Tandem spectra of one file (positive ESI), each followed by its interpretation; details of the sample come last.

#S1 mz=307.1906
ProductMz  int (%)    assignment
151.076    6          C9H11O2+
177.091    15         C11H13O2+
191.107    4          C12H15O2+
219.138    100        C14H19O2+ loss of C4H8O2
229.159    3
233.154    4          C15H21O2+ loss of C3H6O2
275.165    10         C17H23O3+ loss of CH4O
307.191    19         precursor
-> The ion is C18H27O4+. RT = 10.2 min

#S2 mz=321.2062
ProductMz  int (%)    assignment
95.086     23         C7H11+
107.086    30         C8H11+
109.101    18         C8H13+
115.039    20         C5H7O3+
121.101    23         C9H13+
125.096    22         C8H13O+
133.102    18         C10H13+
135.081    25         C9H11O+
191.143    28         C13H19O+
219.138    94         C14H19O2+
229.142    23
230.147    66
247.170    26         C16H23O2+ loss of C3H6O2
261.186    58         C17H25O2+ loss of C2H4O2
289.180    100        C18H25O3+ loss of CH4O
303.196    26         C19H27O3+ loss of H2O
303.232    42
321.205    39         precursor
-> The ion is C19H29O4+. RT = 10.3 min

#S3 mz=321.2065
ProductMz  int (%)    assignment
97.028     25         C5H5O2+
129.055    4          C6H9O3+
135.081    4          C9H11O+
135.117    3
163.112    5          C11H15O+
177.128    7          C12H17O+
191.143    43         C13H19O+
193.159    5          C13H21O+
219.138    100        C14H19O2+
285.112    8
289.180    14         C18H25O3+ loss of CH4O
321.206    98         precursor
-> The ion is C19H29O4+. RT = 10.1 min

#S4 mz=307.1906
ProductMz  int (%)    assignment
81.070     5          C6H9+
95.086     6          C7H11+
107.086    8          C8H11+
109.065    6          C7H9O+
109.101    6          C8H13+
121.101    5          C9H13+
133.101    5          C10H13+
135.081    11         C9H11O+
156.139    5
163.076    16         C10H11O2+
191.107    8          C12H15O2+
191.143    9          C13H19O+
233.154    100        C15H21O2+ loss of C3H6O2
247.170    6          C16H23O2+ loss of C2H4O2
275.164    9          C17H23O3+ loss of CH4O
289.180    18         C18H25O3+ loss of H2O
289.217    5
307.191    16         precursor
-> The ion is C18H27O4+. RT = 10.1 min

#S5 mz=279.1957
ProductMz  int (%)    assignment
145.101    3
159.117    3
163.076    11         C10H11O2+
201.164    3
205.123    100        C13H17O2+ loss of C4H10O
219.140    5
219.174    21         C15H23O+ loss of C2H4O2
229.159    6          C16H21O+ loss of CH6O2
247.170    16         C16H23O2+ loss of CH4O
265.144    3
279.196    9          precursor
-> The ion is C17H27O3+. RT = 10.0 min

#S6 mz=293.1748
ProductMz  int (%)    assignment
81.070     25         C6H9+
93.070     21         C7H9+
95.086     33         C7H11+
107.086    23         C8H11+
109.101    30         C8H13+
119.086    24         C9H11+
121.101    27         C9H13+
147.117    23         C11H15+
156.139    54
165.128    26         C11H17O+
181.050    25         C9H9O4+
191.107    35         C12H15O2+
209.117    80         C12H17O3+ loss of C5H8O
233.154    25         C15H21O2+ loss of C2H4O2
237.112    100        C13H17O4+ loss of C4H8
261.102    23
261.148    29         C16H21O3+ loss of CH4O
275.201    62
-> The ion is C17H25O4+. RT = 10.1 min

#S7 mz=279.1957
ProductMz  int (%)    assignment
107.086    8          C8H11+
121.101    7          C9H13+
135.117    6          C10H15+
145.101    11         C11H13+
149.024    5
149.096    6          C10H13O+
159.117    17         C12H15+
163.112    16         C11H15O+
173.133    6          C13H17+
191.107    6          C12H15O2+ loss of C5H12O
201.164    28         C15H21+ loss of C2H6O3
205.123    50         C13H17O2+ loss of C4H10O
205.158    8          C14H21O+ loss of C3H6O2
219.139    7          C14H19O2+ loss of C3H8O
219.175    84         C15H23O+ loss of C2H4O2
229.159    12         C16H21O+ loss of CH6O2
247.170    86         C16H23O2+ loss of CH4O
279.196    100        precursor
-> The ion is C17H27O3+. RT = 10.1 min

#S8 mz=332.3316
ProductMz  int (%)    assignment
81.070     4          C6H9+
91.054     22         C7H7+
95.086     4          C7H11+
109.101    5          C8H13+
119.086    100        C9H11+
121.101    3
136.112    5          C9H14N+
181.159    9
212.237    13         C14H30N+
214.253    3
233.154    3
240.269    7          C16H34N+ loss of C7H8
251.164    13
269.175    27
283.194    5
297.183    3
315.197    6
332.333    88         precursor
-> The ion is C23H42N+. RT = 10.1 min

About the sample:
Source given for the study: Ocean Environmental Samples
Mass spectrometer: Q Exactive
Method: Q Exactive LC-MS
Dataset: 220420 PlumesBlooms EnvMetabOrbi
Accession: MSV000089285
